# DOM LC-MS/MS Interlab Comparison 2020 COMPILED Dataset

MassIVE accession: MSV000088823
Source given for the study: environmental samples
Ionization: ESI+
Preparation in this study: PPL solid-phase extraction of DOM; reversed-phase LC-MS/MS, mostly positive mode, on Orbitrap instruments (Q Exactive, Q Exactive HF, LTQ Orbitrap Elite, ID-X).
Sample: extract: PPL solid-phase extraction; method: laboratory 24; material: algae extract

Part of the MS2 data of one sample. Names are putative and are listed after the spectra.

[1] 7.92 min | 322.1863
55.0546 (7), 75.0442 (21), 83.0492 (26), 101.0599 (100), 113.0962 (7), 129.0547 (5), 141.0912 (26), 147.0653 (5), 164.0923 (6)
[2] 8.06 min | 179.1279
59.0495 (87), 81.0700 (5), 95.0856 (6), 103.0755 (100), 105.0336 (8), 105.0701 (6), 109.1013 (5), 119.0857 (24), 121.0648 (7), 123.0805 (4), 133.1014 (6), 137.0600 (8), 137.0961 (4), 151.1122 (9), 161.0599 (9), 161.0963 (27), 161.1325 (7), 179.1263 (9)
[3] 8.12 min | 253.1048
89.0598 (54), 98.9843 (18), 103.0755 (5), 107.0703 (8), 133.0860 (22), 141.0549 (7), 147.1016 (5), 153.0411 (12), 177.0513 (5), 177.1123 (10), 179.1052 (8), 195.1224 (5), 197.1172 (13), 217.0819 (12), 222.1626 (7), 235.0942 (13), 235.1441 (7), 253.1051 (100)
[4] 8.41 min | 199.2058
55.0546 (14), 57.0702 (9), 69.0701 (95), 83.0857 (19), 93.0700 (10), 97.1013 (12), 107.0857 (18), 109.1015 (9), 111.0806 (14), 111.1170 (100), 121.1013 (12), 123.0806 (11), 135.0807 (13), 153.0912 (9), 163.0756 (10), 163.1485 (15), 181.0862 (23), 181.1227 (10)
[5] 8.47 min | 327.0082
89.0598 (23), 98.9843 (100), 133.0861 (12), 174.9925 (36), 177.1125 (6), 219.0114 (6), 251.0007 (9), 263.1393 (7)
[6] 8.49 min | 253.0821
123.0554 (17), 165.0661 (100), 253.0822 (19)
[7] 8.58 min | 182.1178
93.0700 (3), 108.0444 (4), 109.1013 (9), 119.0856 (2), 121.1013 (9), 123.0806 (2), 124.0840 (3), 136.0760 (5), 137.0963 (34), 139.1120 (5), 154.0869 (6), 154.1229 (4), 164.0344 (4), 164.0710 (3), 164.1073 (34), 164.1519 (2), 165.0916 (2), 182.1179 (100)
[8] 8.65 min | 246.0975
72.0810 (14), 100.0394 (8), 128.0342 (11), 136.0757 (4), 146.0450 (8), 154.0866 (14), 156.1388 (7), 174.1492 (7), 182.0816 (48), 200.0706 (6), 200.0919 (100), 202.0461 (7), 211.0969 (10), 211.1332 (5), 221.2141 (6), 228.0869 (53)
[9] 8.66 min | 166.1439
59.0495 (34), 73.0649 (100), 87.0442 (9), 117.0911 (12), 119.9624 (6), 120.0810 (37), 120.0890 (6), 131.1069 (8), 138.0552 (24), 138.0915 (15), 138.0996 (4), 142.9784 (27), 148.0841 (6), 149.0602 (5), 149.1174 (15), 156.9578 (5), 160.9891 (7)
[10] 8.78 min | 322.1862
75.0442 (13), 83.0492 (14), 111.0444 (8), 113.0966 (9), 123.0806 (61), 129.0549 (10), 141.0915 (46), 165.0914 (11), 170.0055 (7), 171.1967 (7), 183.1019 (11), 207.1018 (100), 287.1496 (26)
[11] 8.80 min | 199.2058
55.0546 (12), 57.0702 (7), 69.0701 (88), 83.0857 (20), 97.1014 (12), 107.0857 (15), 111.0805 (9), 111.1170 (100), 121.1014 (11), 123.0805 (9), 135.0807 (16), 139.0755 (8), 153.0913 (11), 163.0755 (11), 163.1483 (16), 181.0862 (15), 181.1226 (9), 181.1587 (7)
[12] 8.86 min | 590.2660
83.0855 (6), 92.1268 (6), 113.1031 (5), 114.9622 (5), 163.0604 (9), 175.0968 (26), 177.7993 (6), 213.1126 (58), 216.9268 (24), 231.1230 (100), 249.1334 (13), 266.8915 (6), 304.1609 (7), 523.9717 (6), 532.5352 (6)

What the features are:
1 (322.1863): C14H28NO7+; most likely C14H24O7 as [M+NH4]+. No structure assigned.
Peak formulas, by exact mass: 164.0923 C6H14NO4+ loss of C8H14O3; 147.0653 C6H11O4+ loss of C8H17NO3; 141.0912 C8H13O2+ loss of C6H15NO5; 129.0547 C6H9O3+ loss of C8H19NO4; 113.0962 C7H13O+; 101.0599 C5H9O2+; 83.0492 C5H7O+; 75.0442 C3H7O2+; 55.0546 C4H7+
2 (179.1279): C8H19O4+; most likely C8H18O4 as [M+H]+. No structure assigned.
Peak formulas, by exact mass: 179.1263 precursor; 103.0755 C5H11O2+ loss of C3H8O2; 95.0856 C7H11+ loss of CH8O4; 81.0700 C6H9+ loss of C2H10O4; 59.0495 C3H7O+ loss of C5H12O3
Chance of each structure for C8H18O4 [M+H]+: 2-(2-(2-ethoxyethoxy)ethoxy)ethanol, COCCOCCOCCOC (0.14); none of these (0.86)
3 (253.1048): Composition C11H18NaO5+; not identified further. This ion alone may not settle the call.
Peak formulas, by exact mass: 253.1051 precursor; 235.0942 C11H16NaO4+ loss of H2O; 179.1052 C9H16NaO2+ loss of C2H2O3; 177.1123 C8H17O4+ loss of C3HNaO; 147.1016 C7H15O3+ loss of C4H3NaO2; 141.0549 C7H9O3+ loss of C4H9NaO2; 133.0860 C6H13O3+ loss of C5H5NaO2; 107.0703 C4H11O3+ loss of C7H7NaO2; 103.0755 C5H11O2+ loss of C6H7NaO3; 89.0598 C4H9O2+ loss of C7H9NaO3
4 (199.2058): C13H27O+; most likely C13H26O as [M+H]+. No structure assigned.
Peak formulas, by exact mass: 111.1170 C8H15+ loss of C5H12O; 109.1015 C8H13+ loss of C5H14O; 97.1013 C7H13+ loss of C6H14O; 83.0857 C6H11+ loss of C7H16O; 69.0701 C5H9+ loss of C8H18O; 57.0702 C4H9+ loss of C9H18O; 55.0546 C4H7+ loss of C9H20O
5 (327.0082): Composition C9H19Cl3O4P+; not identified further. Class: Organic phosphoric acids and derivatives.
Chance of each structure for C9H18Cl3O4P [M+H]+: Tris(1-chloro-2-propyl)phosphate, CC(CCl)OP(=O)(OC(C)CCl)OC(C)CCl (0.28); bis(1-chloropropan-2-yl) 2-chloropropyl phosphate, CC(Cl)COP(=O)(OC(C)CCl)OC(C)CCl (0.05); Tris(2-chloropropyl) phosphate, CC(Cl)COP(=O)(OCC(C)Cl)OCC(C)Cl (0.04); none of these (0.63)
6 (253.0821): Composition C11H13N2O5+; not identified further.
Peak formulas, by exact mass: 253.0822 precursor; 165.0661 C8H9N2O2+ loss of C3H4O3; 123.0554 C6H7N2O+ loss of C5H6O4
7 (182.1178): Composition C10H16NO2+; not identified further.
Peak formulas, by exact mass: 182.1179 precursor; 165.0916 C10H13O2+ loss of NH3; 164.1073 C10H14NO+ loss of H2O; 154.1229 C9H16NO+ loss of CO; 154.0869 C8H12NO2+ loss of C2H4; 139.1120 C9H15O+ loss of HNCO; 137.0963 C9H13O+ loss of CH3NO; 136.0760 C8H10NO+ loss of C2H6O; 123.0806 C8H11O+ loss of C2H5NO; 119.0856 C9H11+ loss of CH5NO2; 109.1013 C8H13+ loss of C2H3NO2; 108.0444 C6H6NO+ loss of C4H10O; 93.0700 C7H9+ loss of C3H7NO2
Chance of each structure for C10H15NO2 [M+H]+: 1,8,8-trimethyl-3-azabicyclo[3.2.1]octane-2,4-dione, CC12CCC(C(=O)NC1=O)C2(C)C (0.10); none of these (0.90)
8 (246.0975): C10H16NO6+; most likely C10H15NO6 as [M+H]+. No structure assigned. Class: Carboxylic acids and derivatives.
Peak formulas, by exact mass: 228.0869 C10H14NO5+ loss of H2O; 200.0919 C9H14NO4+ loss of CH2O2; 182.0816 C9H12NO3+ loss of CH2O2 + H2O; 154.0866 C8H12NO2+ loss of C2H4O4; 146.0450 C5H8NO4+ loss of C5H8O2; 136.0757 C8H10NO+ loss of C2H6O5; 128.0342 C5H6NO3+ loss of C5H10O3; 100.0394 C4H6NO2+ loss of C6H10O4; 72.0810 C4H10N+ loss of C6H6O6
9 (166.1439): C7H20NO3+; most likely C7H16O3 as [M+NH4]+. No structure assigned. Class: Organooxygen compounds.
Peak formulas, by exact mass: 149.1174 C7H17O3+ loss of NH3; 131.1069 C7H15O2+ loss of H2O + NH3; 117.0911 C6H13O2+ loss of CH7NO; 87.0442 C4H7O2+ loss of C3H13NO; 73.0649 C4H9O+ loss of C3H11NO2; 59.0495 C3H7O+ loss of C4H13NO2
10 (322.1862): C14H28NO7+; most likely C14H24O7 as [M+NH4]+. No structure assigned.
Peak formulas, by exact mass: 287.1496 C14H23O6+ loss of H2O + NH3; 207.1018 C12H15O3+ loss of C2H13NO4; 165.0914 C10H13O2+ loss of C4H15NO5; 141.0915 C8H13O2+ loss of C6H15NO5; 129.0549 C6H9O3+ loss of C8H19NO4; 123.0806 C8H11O+ loss of C6H17NO6; 113.0966 C7H13O+; 111.0444 C6H7O2+; 83.0492 C5H7O+; 75.0442 C3H7O2+
11 (199.2058): C13H27O+; most likely C13H26O as [M+H]+. No structure assigned. Estimated probability 0.96.
Peak formulas, by exact mass: 111.1170 C8H15+ loss of C5H12O; 97.1014 C7H13+ loss of C6H14O; 83.0857 C6H11+ loss of C7H16O; 69.0701 C5H9+ loss of C8H18O; 57.0702 C4H9+ loss of C9H18O; 55.0546 C4H7+ loss of C9H20O
12 (590.2660): C23H44NO16+; most likely C23H40O16 as [M+NH4]+. No structure assigned. Estimated probability 0.95.
Peak formulas, by exact mass: 249.1334 C11H21O6+; 231.1230 C11H19O5+; 213.1126 C11H17O4+; 175.0968 C8H15O4+; 163.0604 C6H11O5+; 83.0855 C6H11+
